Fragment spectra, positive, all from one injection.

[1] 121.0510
strong (>30%): 94.0398 [C4H4N3+ loss of HCN] 121.0505 [C5H5N4+ (precursor)]
medium (5-30%): 67.0289 [C3H3N2+ loss of C2H2N2]
weak (<5%): 43.0294 52.0183 [C3H2N+ loss of C2H3N3]
Annotation: Putatively Purine (C5H4N4, [M+H]+): c1ncc2nc[nH]c2n1 No standard was run, so an isomer is possible.

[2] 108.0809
strong (>30%): 108.0803 [C7H10N+ (precursor)]
medium (5-30%): 41.0389 [C3H5+ loss of C4H5N] 53.0388 65.0391 [C5H5+ loss of C2H5N] 67.0548 [C5H7+ loss of C2H3N] 92.0498 [C6H6N+ loss of CH4] 93.0573 [C6H7N+•]
weak (<5%): 42.0342 [C2H4N+ loss of C5H6] 52.0306 66.0467 71.9272 80.0508 91.0522
Annotation: Neutral formula C7H9N ([M+H]+); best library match 2,6-Dimethylpyridine, SMILES Cc1cccc(C)n1. (Organoheterocyclic compounds > Pyridines and derivatives).

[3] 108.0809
strong (>30%): 108.0803 [C7H10N+ (precursor)]
medium (5-30%): 41.0389 [C3H5+ loss of C4H5N] 65.0391 [C5H5+ loss of C2H5N] 66.0474 67.0543 [C5H7+ loss of C2H3N] 92.0490 [C6H6N+ loss of CH4]
weak (<5%): 53.0399 57.9306 62.9994 68.0568 79.0520 80.0494 [C5H6N+ loss of C2H4] 82.0640
Annotation: Neutral formula C7H9N ([M+H]+); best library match 2,6-Dimethylpyridine, SMILES Cc1cccc(C)n1.

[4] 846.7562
strong (>30%): 547.4706 [C35H63O4+] 549.4868 [C35H65O4+] 573.4863 [C37H65O4+] 575.5019 [C37H67O4+] 846.7519 [C53H100NO6+ (precursor)]
medium (5-30%): 263.2358 [C18H31O+] 548.4749 550.4885 574.4899 576.5051 577.5176 [C37H69O4+] 601.5187 [C39H69O4+] 829.7239 [C53H97O6+ loss of NH3]
weak (<5%): 313.2727 602.5217 603.5308
Annotation: triacylglycerol; TG 50:3; C53H96O6; [M+NH4]+.

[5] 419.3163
strong (>30%): 57.0706 [C4H9+] 71.0858 [C5H11+] 85.1008 [C6H13+] 149.0231 [C8H5O3+]
medium (5-30%): 43.0547 [C3H7+]
weak (<5%): 167.0323 204.9411
Annotation: [M+H]+, C26H42O4, CC(CCOC(=O)c1ccccc1C(=O)OCCC(C)CC(C)(C)C)CC(C)(C)C, Bis(3,5,5-trimethylhexyl) phthalate [level 2] Could also be Maxacalcitol (C=C1C(=CC=C2CCCC3(C)C2CCC3C(C)OCCC(C)(C)O)CC(O)CC1O).

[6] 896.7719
strong (>30%): 575.5028 [C37H67O4+] 597.4874 [C39H65O4+] 599.5013 [C39H67O4+] 601.5178 [C39H69O4+] 623.5009 [C41H67O4+] 879.7416 [C57H99O6+ loss of NH3] 896.7672 [C57H102NO6+ (precursor)]
medium (5-30%): 81.0702 [C6H9+] 175.1470 [C13H19+] 259.2050 [C18H27O+] 261.2202 [C18H29O+] 287.2350 337.2739 [C21H37O3+] 339.2878 [C21H39O3+] 573.4885 [C37H65O4+] 598.4893 600.5049 602.5167 603.5298 624.5012 861.7300 [C57H97O5+ loss of H2O + NH3] 880.7426
Annotation: [M+NH4]+ of TG 54:6, C57H98O6 (rule-based lipid annotation).

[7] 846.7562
strong (>30%): 547.4718 [C35H63O4+] 549.4885 [C35H65O4+] 573.4877 [C37H65O4+] 575.5033 [C37H67O4+] 601.5187 [C39H69O4+] 846.7542 [C53H100NO6+ (precursor)]
medium (5-30%): 263.2367 [C18H31O+] 548.4749 550.4902 574.4905 576.5057 602.5225 829.7273 [C53H97O6+ loss of NH3]
Annotation: Lipid: TG 50:3 (C53H96O6, [M+NH4]+).

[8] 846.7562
strong (>30%): 547.4712 [C35H63O4+] 549.4863 [C35H65O4+] 573.4870 [C37H65O4+] 575.5024 [C37H67O4+] 846.7523 [C53H100NO6+ (precursor)]
medium (5-30%): 237.2195 263.2364 [C18H31O+] 313.2729 [C19H37O3+] 548.4763 550.4894 574.4914 576.5044 577.5179 [C37H69O4+] 601.5179 [C39H69O4+] 602.5201 603.5314 829.7208
weak (<5%): 67.0546 [C5H7+] 81.0699 [C6H9+] 95.0853 [C7H11+] 523.4713 578.5192
Annotation: Lipid: TG 50:3 (C53H96O6, [M+NH4]+).

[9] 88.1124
strong (>30%): 41.0388 [C3H5+ loss of C2H9N] 43.0545 [C3H7+ loss of C2H7N] 46.0655 [C2H8N+ loss of C3H6]
medium (5-30%): 44.0500 [C2H6N+ loss of C3H8] 55.9572 59.9308 60.0806 [C3H10N+ loss of C2H4] 88.1123 [C5H14N+ (precursor)]
Annotation: Best ion formula, uncertain: C5H14N+. Class: Organonitrogen compounds.

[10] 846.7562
strong (>30%): 547.4720 [C35H63O4+] 549.4882 [C35H65O4+] 573.4877 [C37H65O4+] 575.5032 [C37H67O4+] 601.5189 [C39H69O4+] 846.7540 [C53H100NO6+ (precursor)]
medium (5-30%): 263.2366 [C18H31O+] 550.4902 574.4900 576.5065 602.5215 829.7260 [C53H97O6+ loss of NH3]
weak (<5%): 548.4738
Annotation: [M+NH4]+ of TG 50:3, C53H96O6 (rule-based lipid annotation).

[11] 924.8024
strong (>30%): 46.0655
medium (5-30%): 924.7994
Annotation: The ion is C59H106NO6+.

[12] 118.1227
strong (>30%): 44.0499 [C2H6N+ loss of C4H10O] 45.0339 [C2H5O+ loss of C4H11N] 58.0652 [C3H8N+ loss of C3H8O] 59.0730 72.0808 [C4H10N+ loss of C2H6O] 74.0962 [C4H12N+ loss of C2H4O] 100.1118 [C6H14N+ loss of H2O]
medium (5-30%): 59.9294 67.9340 71.9288 72.9367 76.9331 85.9378 86.0964 118.1216 [C6H16NO+ (precursor)]
weak (<5%): 46.0648 [C2H8N+ loss of C4H8O] 68.9433 70.0657 [C4H8N+ loss of C2H8O]
Annotation: Tentative: N,N-Diethylethanolamine (C6H15NO, [M+H]+), CCN(CC)CCO, or a close isomer. Class: Organonitrogen compounds.

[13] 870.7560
strong (>30%): 551.5029 [C35H67O4+] 597.4863 [C39H65O4+] 870.7516 [C55H100NO6+ (precursor)]
medium (5-30%): 109.1009 [C8H13+] 123.1162 [C9H15+] 131.0824 201.1646 267.2115 285.2231 287.2442 313.2744 [C19H37O3+] 523.4713 [C33H63O4+] 552.5049 573.4898 598.4924 853.7251 [C55H97O6+ loss of NH3]
weak (<5%): 81.0705 [C6H9+] 159.1164 [C12H15+] 187.1487 [C14H19+] 239.2393 243.2095 [C18H27+] 854.7254
Annotation: Lipid: TG 52:5 (C55H96O6, [M+NH4]+). Only the total of carbons and double bonds is known.

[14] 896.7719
strong (>30%): 575.5009 [C37H67O4+] 597.4863 [C39H65O4+] 599.5004 [C39H67O4+] 601.5188 [C39H69O4+] 623.5016 [C41H67O4+] 879.7425 [C57H99O6+ loss of NH3] 896.7679 [C57H102NO6+ (precursor)]
medium (5-30%): 67.0543 [C5H7+] 95.0849 [C7H11+] 149.1319 [C11H17+] 243.2119 261.2213 [C18H29O+] 339.2886 [C21H39O3+] 547.4711 [C35H63O4+] 573.4882 [C37H65O4+] 598.4886 600.5044 602.5244 603.5342 [C39H71O4+] 624.5015 861.7309 [C57H97O5+ loss of H2O + NH3] 880.7436
Annotation: Lipid: TG 54:6 (C57H98O6, [M+NH4]+).

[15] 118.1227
strong (>30%): 44.0499 [C2H6N+ loss of C4H10O] 45.0340 [C2H5O+ loss of C4H11N] 58.0655 [C3H8N+ loss of C3H8O] 59.0734 72.0807 [C4H10N+ loss of C2H6O] 100.1116 [C6H14N+ loss of H2O]
medium (5-30%): 42.0338 60.0441 67.9342 70.0657 [C4H8N+ loss of C2H8O] 71.9293 72.9369 74.0959 [C4H12N+ loss of C2H4O] 76.9303 83.9316 118.1208
weak (<5%): 46.0657 [C2H8N+ loss of C4H8O] 59.9291 68.9402 74.0584 88.0738 91.0510
Annotation: Formula C6H15NO, ion [M+H]+. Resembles N,N-Diethylethanolamine (CCN(CC)CCO) but not peak for peak; possibly an isomer.

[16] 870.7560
strong (>30%): 551.5021 [C35H67O4+] 597.4843 870.7486 [C55H100NO6+ (precursor)]
medium (5-30%): 131.0833 201.1624 267.2097 [C20H27+] 285.2229 313.2740 [C19H37O3+] 523.4723 [C33H63O4+] 549.4819 552.5010 598.4895 853.7252 [C55H97O6+ loss of NH3]
weak (<5%): 109.1010 [C8H13+] 123.1155 163.1437 171.1196 187.1079 286.2264 571.4651 575.5015 854.7258
Annotation: Lipid: TG 52:5 (C55H96O6, [M+NH4]+).

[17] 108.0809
strong (>30%): 108.0810 [C7H10N+ (precursor)]
medium (5-30%): 41.0383 [C3H5+ loss of C4H5N] 42.0341 [C2H4N+ loss of C5H6] 65.0391 [C5H5+ loss of C2H5N] 67.0542 [C5H7+ loss of C2H3N] 80.0489 [C5H6N+ loss of C2H4] 81.0568 92.0493 [C6H6N+ loss of CH4]
weak (<5%): 53.0389 79.9415 91.0492 93.0578 [C6H7N+•] 106.0630
Annotation: Level 2: 2,6-Dimethylpyridine | C7H9N | [M+H]+ | Cc1cccc(C)n1. Belongs to Pyridines and derivatives.

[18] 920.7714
strong (>30%): 575.5016 [C37H67O4+] 920.7684 [C59H102NO6+ (precursor)]
medium (5-30%): 95.0851 [C7H11+] 227.1801 [C17H23+] 287.2367 [C20H31O+] 293.2250 [C22H29+] 311.2360 [C22H31O+] 313.2723 [C19H37O3+] 576.5065 599.5018 [C39H67O4+] 623.4996 647.5021 [C43H67O4+] 903.7400 [C59H99O6+ loss of NH3]
weak (<5%): 109.1008 [C8H13+] 133.1009 [C10H13+] 175.1105 201.1620 269.2257 [C20H29+] 337.2718 600.5046 624.5007 904.7495
Annotation: [M+NH4]+ of TG 56:8, C59H98O6 (rule-based lipid annotation).

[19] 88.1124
strong (>30%): 41.0389 [C3H5+ loss of C2H9N] 43.0545 [C3H7+ loss of C2H7N] 46.0655 [C2H8N+ loss of C3H6]
medium (5-30%): 44.0499 [C2H6N+ loss of C3H8] 58.0659 [C3H8N+ loss of C2H6] 60.0808 [C3H10N+ loss of C2H4] 88.1105
weak (<5%): 55.9565
Annotation: Best ion formula, uncertain: C5H14N+.

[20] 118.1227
strong (>30%): 44.0501 [C2H6N+ loss of C4H10O] 45.0340 [C2H5O+ loss of C4H11N] 58.0659 [C3H8N+ loss of C3H8O] 72.0809 [C4H10N+ loss of C2H6O] 100.1121 [C6H14N+ loss of H2O]
medium (5-30%): 42.0340 46.0651 [C2H8N+ loss of C4H8O] 53.9386 59.0725 67.9347 72.9375 72.9484 74.0961 [C4H12N+ loss of C2H4O] 76.9316 85.9370 88.9361 91.0528 118.1230 [C6H16NO+ (precursor)]
weak (<5%): 71.9282 73.9370 89.9382 90.0910
Annotation: Neutral formula C6H15NO ([M+H]+); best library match N,N-Diethylethanolamine, SMILES CCN(CC)CCO.

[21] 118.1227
strong (>30%): 44.0498 [C2H6N+ loss of C4H10O] 45.0339 [C2H5O+ loss of C4H11N] 58.0656 [C3H8N+ loss of C3H8O] 59.0729 72.0808 [C4H10N+ loss of C2H6O] 100.1118 [C6H14N+ loss of H2O]
medium (5-30%): 46.0653 [C2H8N+ loss of C4H8O] 67.9339 71.9299 74.0961 [C4H12N+ loss of C2H4O] 76.9327 86.0954 118.1214 [C6H16NO+ (precursor)]
weak (<5%): 42.0349 61.9270 68.9407 72.9355 74.0599 85.9351
Annotation: Putatively N,N-Diethylethanolamine (C6H15NO, [M+H]+): CCN(CC)CCO.

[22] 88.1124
strong (>30%): 41.0390 [C3H5+ loss of C2H9N] 43.0545 [C3H7+ loss of C2H7N] 46.0655 [C2H8N+ loss of C3H6]
medium (5-30%): 44.0499 [C2H6N+ loss of C3H8] 60.0807 [C3H10N+ loss of C2H4] 88.1122 [C5H14N+ (precursor)]
weak (<5%): 55.9344 56.0575 59.9302 69.9365
Annotation: Best ion formula, uncertain: C5H14N+. Class: Organonitrogen compounds.

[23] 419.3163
strong (>30%): 57.0705 [C4H9+] 71.0856 [C5H11+] 85.1011 [C6H13+] 149.0234 [C8H5O3+]
medium (5-30%): 43.0546 [C3H7+]
weak (<5%): 368.8054
Annotation: Level 2: Bis(3,5,5-trimethylhexyl) phthalate | C26H42O4 | [M+H]+ | CC(CCOC(=O)c1ccccc1C(=O)OCCC(C)CC(C)(C)C)CC(C)(C)C A positional isomer or stereoisomer could give the same spectrum.

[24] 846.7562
strong (>30%): 547.4709 [C35H63O4+] 549.4877 [C35H65O4+] 573.4872 [C37H65O4+] 575.5024 [C37H67O4+] 846.7528 [C53H100NO6+ (precursor)]
medium (5-30%): 263.2367 [C18H31O+] 548.4764 550.4900 574.4896 576.5056 577.5179 [C37H69O4+] 601.5176 [C39H69O4+] 603.5325 [C39H71O4+] 829.7261 [C53H97O6+ loss of NH3]
weak (<5%): 81.0699 235.2050 313.2738 602.5223
Annotation: [M+NH4]+ of TG 50:3, C53H96O6 (rule-based lipid annotation).

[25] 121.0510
strong (>30%): 94.0399 [C4H4N3+ loss of HCN] 121.0508 [C5H5N4+ (precursor)]
medium (5-30%): 67.0293 [C3H3N2+ loss of C2H2N2]
weak (<5%): 52.0179 [C3H2N+ loss of C2H3N3]
Annotation: C5H4N4, seen as [M+H]+. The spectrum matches Purine, c1ncc2nc[nH]c2n1 (MSI level 2). (Organoheterocyclic compounds > Imidazopyrimidines).

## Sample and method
Organism or sample type: Homo sapiens
Acquired on: 6545 Q-TOF LC/MS
Dose: 25 uL injection
Project: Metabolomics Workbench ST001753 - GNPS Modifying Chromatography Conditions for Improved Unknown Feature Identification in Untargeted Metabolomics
